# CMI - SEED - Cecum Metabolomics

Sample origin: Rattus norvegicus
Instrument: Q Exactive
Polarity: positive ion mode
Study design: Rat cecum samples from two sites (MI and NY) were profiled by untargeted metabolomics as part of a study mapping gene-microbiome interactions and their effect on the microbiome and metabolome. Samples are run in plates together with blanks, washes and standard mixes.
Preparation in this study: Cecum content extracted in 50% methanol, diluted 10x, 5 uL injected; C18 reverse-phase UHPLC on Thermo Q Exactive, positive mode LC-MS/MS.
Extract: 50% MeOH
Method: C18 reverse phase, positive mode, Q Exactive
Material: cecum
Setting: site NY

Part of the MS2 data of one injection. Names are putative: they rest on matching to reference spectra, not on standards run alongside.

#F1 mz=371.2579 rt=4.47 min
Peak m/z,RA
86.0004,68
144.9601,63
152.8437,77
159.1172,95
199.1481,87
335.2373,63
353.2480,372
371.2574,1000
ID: The ion is C24H35O3+.
Fragment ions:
m/z 371.2574 C24H35O3+ precursor
m/z 353.2480 C24H33O2+ loss of H2O
m/z 335.2373 C24H31O+ loss of 2 H2O
m/z 199.1481 C15H19+
m/z 159.1172 C12H15+

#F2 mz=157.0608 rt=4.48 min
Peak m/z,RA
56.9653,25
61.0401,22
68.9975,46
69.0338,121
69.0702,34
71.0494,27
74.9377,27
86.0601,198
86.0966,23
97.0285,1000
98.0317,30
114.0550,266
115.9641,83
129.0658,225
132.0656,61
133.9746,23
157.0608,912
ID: The ion is C6H9N2O3+. Likely class: Diazines. May be an in-source fragment.
Fragment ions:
m/z 157.0608 C6H9N2O3+ precursor
m/z 129.0658 C5H9N2O2+ loss of CO
m/z 114.0550 C5H8NO2+ loss of HNCO
m/z 97.0285 C5H5O2+ loss of CH4N2O
m/z 86.0601 C4H8NO+ loss of C2HNO2
m/z 69.0338 C4H5O+ loss of C2H4N2O2
m/z 68.9975 C3HO2+ loss of C3H8N2O

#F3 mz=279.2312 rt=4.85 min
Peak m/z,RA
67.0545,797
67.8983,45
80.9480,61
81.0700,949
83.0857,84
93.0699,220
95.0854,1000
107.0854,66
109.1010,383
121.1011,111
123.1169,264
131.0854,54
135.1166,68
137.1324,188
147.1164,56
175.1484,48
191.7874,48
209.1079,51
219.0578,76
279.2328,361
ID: The ion is C18H31O2+. Likely class: Fatty Acyls.
Fragment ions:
m/z 279.2328 C18H31O2+ precursor
m/z 175.1484 C13H19+
m/z 147.1164 C11H15+
m/z 137.1324 C10H17+
m/z 135.1166 C10H15+
m/z 131.0854 C10H11+
m/z 123.1169 C9H15+
m/z 121.1011 C9H13+
m/z 109.1010 C8H13+
m/z 107.0854 C8H11+
m/z 95.0854 C7H11+
m/z 93.0699 C7H9+
m/z 83.0857 C6H11+
m/z 81.0700 C6H9+
m/z 67.0545 C5H7+

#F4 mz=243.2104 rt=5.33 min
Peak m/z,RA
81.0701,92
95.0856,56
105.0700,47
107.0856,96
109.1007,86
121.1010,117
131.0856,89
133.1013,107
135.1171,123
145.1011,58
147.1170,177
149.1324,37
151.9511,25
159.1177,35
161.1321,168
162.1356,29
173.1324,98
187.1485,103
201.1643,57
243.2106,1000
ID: The ion is C18H27+.
Fragment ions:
m/z 243.2106 C18H27+ precursor
m/z 201.1643 C15H21+ loss of C3H6
m/z 187.1485 C14H19+ loss of C4H8
m/z 173.1324 C13H17+ loss of C5H10
m/z 161.1321 C12H17+ loss of C6H10
m/z 159.1177 C12H15+ loss of C6H12
m/z 149.1324 C11H17+ loss of C7H10
m/z 147.1170 C11H15+ loss of C7H12
m/z 145.1011 C11H13+ loss of C7H14
m/z 135.1171 C10H15+
m/z 133.1013 C10H13+
m/z 131.0856 C10H11+
m/z 121.1010 C9H13+
m/z 109.1007 C8H13+
m/z 107.0856 C8H11+
m/z 105.0700 C8H9+
m/z 95.0856 C7H11+
m/z 81.0701 C6H9+

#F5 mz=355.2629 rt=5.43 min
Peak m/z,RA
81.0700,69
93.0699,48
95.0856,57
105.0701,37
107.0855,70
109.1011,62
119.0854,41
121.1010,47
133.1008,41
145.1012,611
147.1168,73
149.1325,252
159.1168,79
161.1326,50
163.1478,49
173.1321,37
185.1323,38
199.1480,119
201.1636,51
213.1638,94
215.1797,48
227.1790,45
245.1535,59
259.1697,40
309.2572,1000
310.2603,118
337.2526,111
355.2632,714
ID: The ion is C24H35O2+. Likely class: Steroids and steroid derivatives.
Fragment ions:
m/z 355.2632 C24H35O2+ precursor
m/z 337.2526 C24H33O+ loss of H2O
m/z 309.2572 C23H33+ loss of CH2O2
m/z 245.1535 C16H21O2+
m/z 227.1790 C17H23+
m/z 215.1797 C16H23+
m/z 213.1638 C16H21+
m/z 201.1636 C15H21+
m/z 199.1480 C15H19+
m/z 163.1478 C12H19+
m/z 161.1326 C12H17+
m/z 159.1168 C12H15+
m/z 149.1325 C11H17+
m/z 147.1168 C11H15+
m/z 145.1012 C11H13+
m/z 133.1008 C10H13+
m/z 121.1010 C9H13+
m/z 119.0854 C9H11+
m/z 109.1011 C8H13+
m/z 107.0855 C8H11+
m/z 95.0856 C7H11+
m/z 93.0699 C7H9+
m/z 81.0700 C6H9+

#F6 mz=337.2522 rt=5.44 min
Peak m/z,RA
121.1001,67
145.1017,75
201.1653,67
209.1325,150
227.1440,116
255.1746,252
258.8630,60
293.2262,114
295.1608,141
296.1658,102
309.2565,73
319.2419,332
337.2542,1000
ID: Best ion formula, uncertain: C24H33O+.
Fragment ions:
m/z 337.2542 C24H33O+ precursor
m/z 319.2419 C24H31+ loss of H2O
m/z 309.2565 C23H33+ loss of CO
m/z 293.2262 C22H29+ loss of C2H4O
m/z 255.1746 C18H23O+ loss of C6H10
m/z 227.1440 C16H19O+
m/z 209.1325 C16H17+
m/z 145.1017 C11H13+

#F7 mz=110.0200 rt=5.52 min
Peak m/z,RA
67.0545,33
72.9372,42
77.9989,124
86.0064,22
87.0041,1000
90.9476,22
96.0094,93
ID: Unknown.

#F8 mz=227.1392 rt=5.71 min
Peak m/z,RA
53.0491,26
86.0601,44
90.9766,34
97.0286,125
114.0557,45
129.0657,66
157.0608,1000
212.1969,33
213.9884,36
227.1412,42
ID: Ion C11H19N2O3+, likely [M+H]+ of C11H18N2O3; structure open.
Fragment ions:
m/z 227.1412 C11H19N2O3+ precursor
m/z 157.0608 C6H9N2O3+ loss of C5H10
m/z 129.0657 C5H9N2O2+ loss of C6H10O
m/z 114.0557 C5H8NO2+
m/z 97.0286 C5H5O2+
m/z 86.0601 C4H8NO+
Ranked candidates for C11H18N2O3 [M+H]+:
pentobarbital, CCCC(C)C1(CC)C(=O)NC(=O)NC1=O, p=30%
5-ethyl-5-pentan-3-yl-1,3-diazinane-2,4,6-trione, CCC(CC)C1(CC)C(=O)NC(=O)NC1=O, p=7%
Amobarbital, CCC1(CCC(C)C)C(=O)N=C(O)NC1=O, p=4%
5-ethyl-5-(2-methylbutan-2-yl)-1,3-diazinane-2,4,6-trione, CCC(C)(C)C1(CC)C(=O)NC(=O)NC1=O, p=3%
something else, p=56%

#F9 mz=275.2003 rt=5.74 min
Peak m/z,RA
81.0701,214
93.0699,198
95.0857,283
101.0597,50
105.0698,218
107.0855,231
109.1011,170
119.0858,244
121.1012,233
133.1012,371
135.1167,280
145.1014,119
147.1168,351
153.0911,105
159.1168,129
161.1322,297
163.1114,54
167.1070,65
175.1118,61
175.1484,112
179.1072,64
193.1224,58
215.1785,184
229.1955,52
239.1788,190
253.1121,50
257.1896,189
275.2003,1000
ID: The ion is C18H27O2+. Likely class: Fatty Acyls.
Fragment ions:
m/z 275.2003 C18H27O2+ precursor
m/z 257.1896 C18H25O+ loss of H2O
m/z 239.1788 C18H23+ loss of 2 H2O
m/z 229.1955 C17H25+ loss of CH2O2
m/z 215.1785 C16H23+ loss of C2H4O2
m/z 193.1224 C12H17O2+ loss of C6H10
m/z 179.1072 C11H15O2+ loss of C7H12
m/z 175.1484 C13H19+
m/z 175.1118 C12H15O+
m/z 167.1070 C10H15O2+
m/z 163.1114 C11H15O+
m/z 161.1322 C12H17+
m/z 159.1168 C12H15+
m/z 153.0911 C9H13O2+
m/z 147.1168 C11H15+
m/z 145.1014 C11H13+
m/z 135.1167 C10H15+
m/z 133.1012 C10H13+
m/z 121.1012 C9H13+
m/z 119.0858 C9H11+
m/z 109.1011 C8H13+
m/z 107.0855 C8H11+
m/z 105.0698 C8H9+
m/z 101.0597 C5H9O2+
m/z 95.0857 C7H11+
m/z 93.0699 C7H9+
m/z 81.0701 C6H9+

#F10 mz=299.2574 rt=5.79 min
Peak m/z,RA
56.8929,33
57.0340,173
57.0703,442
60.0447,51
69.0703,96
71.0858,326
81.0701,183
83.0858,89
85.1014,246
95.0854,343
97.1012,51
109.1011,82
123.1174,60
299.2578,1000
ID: The ion is C18H35O3+.
Fragment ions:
m/z 299.2578 C18H35O3+ precursor
m/z 123.1174 C9H15+
m/z 109.1011 C8H13+
m/z 97.1012 C7H13+
m/z 95.0854 C7H11+
m/z 85.1014 C6H13+
m/z 83.0858 C6H11+
m/z 81.0701 C6H9+
m/z 71.0858 C5H11+
m/z 69.0703 C5H9+
m/z 57.0703 C4H9+
m/z 57.0340 C3H5O+

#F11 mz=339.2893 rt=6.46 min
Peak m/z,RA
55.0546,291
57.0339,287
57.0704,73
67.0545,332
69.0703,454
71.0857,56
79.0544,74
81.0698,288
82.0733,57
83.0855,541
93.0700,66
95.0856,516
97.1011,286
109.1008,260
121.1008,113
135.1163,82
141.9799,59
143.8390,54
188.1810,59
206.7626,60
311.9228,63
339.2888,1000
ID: Ion C21H39O3+, likely [M+H-H2O]+ of C21H40O4; structure open. Likely class: Glycerolipids.
Fragment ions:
m/z 339.2888 C21H39O3+ precursor
m/z 135.1163 C10H15+
m/z 121.1008 C9H13+
m/z 109.1008 C8H13+
m/z 97.1011 C7H13+
m/z 95.0856 C7H11+
m/z 93.0700 C7H9+
m/z 83.0855 C6H11+
m/z 81.0698 C6H9+
m/z 79.0544 C6H7+
m/z 71.0857 C5H11+
m/z 69.0703 C5H9+
m/z 67.0545 C5H7+
m/z 57.0704 C4H9+
m/z 57.0339 C3H5O+
m/z 55.0546 C4H7+

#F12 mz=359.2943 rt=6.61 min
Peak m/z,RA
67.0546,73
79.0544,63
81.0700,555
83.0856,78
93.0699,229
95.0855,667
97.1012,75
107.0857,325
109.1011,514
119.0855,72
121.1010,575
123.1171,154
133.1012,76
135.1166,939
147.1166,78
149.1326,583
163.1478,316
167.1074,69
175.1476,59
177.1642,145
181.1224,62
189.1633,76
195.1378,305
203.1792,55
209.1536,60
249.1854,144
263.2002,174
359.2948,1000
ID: Level 2: Lithocholic acid | C24H40O3 | [M+H-H2O]+ | CC(CCC(=O)O)C1CCC2C3CCC4CC(O)CCC4(C)C3CCC12C Isomers are not excluded.
Fragment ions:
m/z 359.2948 C24H39O2+ precursor
m/z 263.2002 C17H27O2+ loss of C7H12
m/z 249.1854 C16H25O2+
m/z 209.1536 C13H21O2+
m/z 203.1792 C15H23+
m/z 195.1378 C12H19O2+
m/z 189.1633 C14H21+
m/z 181.1224 C11H17O2+
m/z 177.1642 C13H21+
m/z 175.1476 C13H19+
m/z 167.1074 C10H15O2+
m/z 163.1478 C12H19+
m/z 149.1326 C11H17+
m/z 147.1166 C11H15+
m/z 135.1166 C10H15+
m/z 133.1012 C10H13+
m/z 123.1171 C9H15+
m/z 121.1010 C9H13+
m/z 119.0855 C9H11+
m/z 109.1011 C8H13+
m/z 107.0857 C8H11+
m/z 97.1012 C7H13+
m/z 95.0855 C7H11+
m/z 93.0699 C7H9+
m/z 83.0856 C6H11+
m/z 81.0700 C6H9+
m/z 79.0544 C6H7+
m/z 67.0546 C5H7+
